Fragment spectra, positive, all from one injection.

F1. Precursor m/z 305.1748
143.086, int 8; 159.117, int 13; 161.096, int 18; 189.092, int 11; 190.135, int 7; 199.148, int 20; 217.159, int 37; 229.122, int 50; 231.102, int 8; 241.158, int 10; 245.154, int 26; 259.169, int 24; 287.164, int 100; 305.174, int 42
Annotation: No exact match. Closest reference: parthenolide, C=C1C(=O)OC2C1CCC(C)=CCCC1(C)OC21 ([M+H]+ 249.1485), shifted by +56.0262 (+C3H4O). Likely C18H24O4, observed as [M+H]+. The scaffold is a hypothesis. Elutes at 8.0 min.
Peak assignments: 305.174 C18H25O4+ (precursor) | 287.164 C18H23O3+ (loss of H2O) | 259.169 C17H23O2+ (loss of CH2O2) | 245.154 C16H21O2+ (loss of C2H4O2) | 241.158 C17H21O+ (loss of CH2O2 + H2O) | 231.102 C14H15O3+ (loss of C4H10O) | 229.122 C15H17O2+ (loss of C3H8O2) | 217.159 C15H21O+ (loss of C3H4O3) | 189.092 C12H13O2+ (loss of C6H12O2) | 161.096 C11H13O+ (loss of C7H12O3) | 159.117 C12H15+ (loss of C6H10O4) | 143.086 C11H11+ (loss of C7H14O4)

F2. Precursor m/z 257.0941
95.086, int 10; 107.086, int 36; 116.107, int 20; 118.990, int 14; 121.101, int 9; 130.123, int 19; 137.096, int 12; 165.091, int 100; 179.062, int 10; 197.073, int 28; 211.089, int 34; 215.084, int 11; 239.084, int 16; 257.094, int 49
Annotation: The ion is C13H18ClO3+. Elutes at 8.3 min.
Peak assignments: 257.094 C13H18ClO3+ (precursor) | 239.084 C13H16ClO2+ (loss of H2O) | 215.084 C11H16ClO2+ (loss of C2H2O) | 211.089 C12H16ClO+ (loss of CH2O2) | 197.073 C11H14ClO+ (loss of C2H4O2) | 179.062 C11H12Cl+ (loss of C2H6O3) | 165.091 C10H13O2+ (loss of C3H5ClO) | 137.096 C9H13O+ (loss of C4H5ClO2) | 118.990 C4H4ClO2+ (loss of C9H14O) | 107.086 C8H11+ (loss of C5H7ClO3) | 95.086 C7H11+ (loss of C6H7ClO3)

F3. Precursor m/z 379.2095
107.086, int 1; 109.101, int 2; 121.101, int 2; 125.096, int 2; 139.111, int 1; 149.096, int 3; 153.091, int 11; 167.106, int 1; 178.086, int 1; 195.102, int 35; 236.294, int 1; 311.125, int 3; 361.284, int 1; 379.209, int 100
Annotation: Ion C19H32NaO6+, likely [M+Na]+ of C19H32O6; structure open. This ion alone may not settle the call. Elutes at 8.1 min.
Peak assignments: 379.209 C19H32NaO6+ (precursor) | 195.102 C11H15O3+ (loss of C8H17NaO3) | 153.091 C9H13O2+ | 149.096 C10H13O+ | 125.096 C8H13O+ | 109.101 C8H13+

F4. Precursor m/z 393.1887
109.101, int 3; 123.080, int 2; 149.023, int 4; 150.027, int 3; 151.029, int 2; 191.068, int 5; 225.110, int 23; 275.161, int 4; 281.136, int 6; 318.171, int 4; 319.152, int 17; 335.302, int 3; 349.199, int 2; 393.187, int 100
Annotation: Ion C19H30NaO7+, likely [M+Na]+ of C19H30O7; structure open. Elutes at 8.7 min.
Peak assignments: 393.187 C19H30NaO7+ (precursor) | 349.199 C18H30NaO5+ (loss of CO2) | 319.152 C16H24NaO5+ (loss of C3H6O2) | 281.136 C13H22NaO5+ (loss of C6H8O2) | 225.110 C10H18NaO4+ (loss of C9H12O3) | 191.068 C9H12NaO3+ | 149.023 C8H5O3+ | 123.080 C8H11O+ | 109.101 C8H13+

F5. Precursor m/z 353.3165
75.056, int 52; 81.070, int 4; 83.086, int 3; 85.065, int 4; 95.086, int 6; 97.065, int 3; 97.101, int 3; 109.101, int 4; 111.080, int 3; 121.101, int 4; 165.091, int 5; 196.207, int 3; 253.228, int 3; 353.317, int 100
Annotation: The ion is C21H41N2O2+. Elutes at 8.6 min.
Peak assignments: 353.317 C21H41N2O2+ (precursor) | 253.228 C15H29N2O+ (loss of C6H12O) | 196.207 C13H26N+ (loss of C8H15NO2) | 165.091 C10H13O2+ (loss of C11H28N2) | 111.080 C7H11O+ | 109.101 C8H13+ | 97.101 C7H13+ | 97.065 C6H9O+ | 95.086 C7H11+ | 85.065 C5H9O+ | 83.086 C6H11+ | 81.070 C6H9+ | 75.056 C2H7N2O+

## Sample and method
Source given for the study: environmental samples
Preparation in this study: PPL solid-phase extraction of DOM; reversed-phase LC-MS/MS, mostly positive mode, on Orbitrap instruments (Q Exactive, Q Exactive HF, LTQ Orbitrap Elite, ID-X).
Method: laboratory 1
Material: algae extract
Extract: PPL solid-phase extraction
Dataset: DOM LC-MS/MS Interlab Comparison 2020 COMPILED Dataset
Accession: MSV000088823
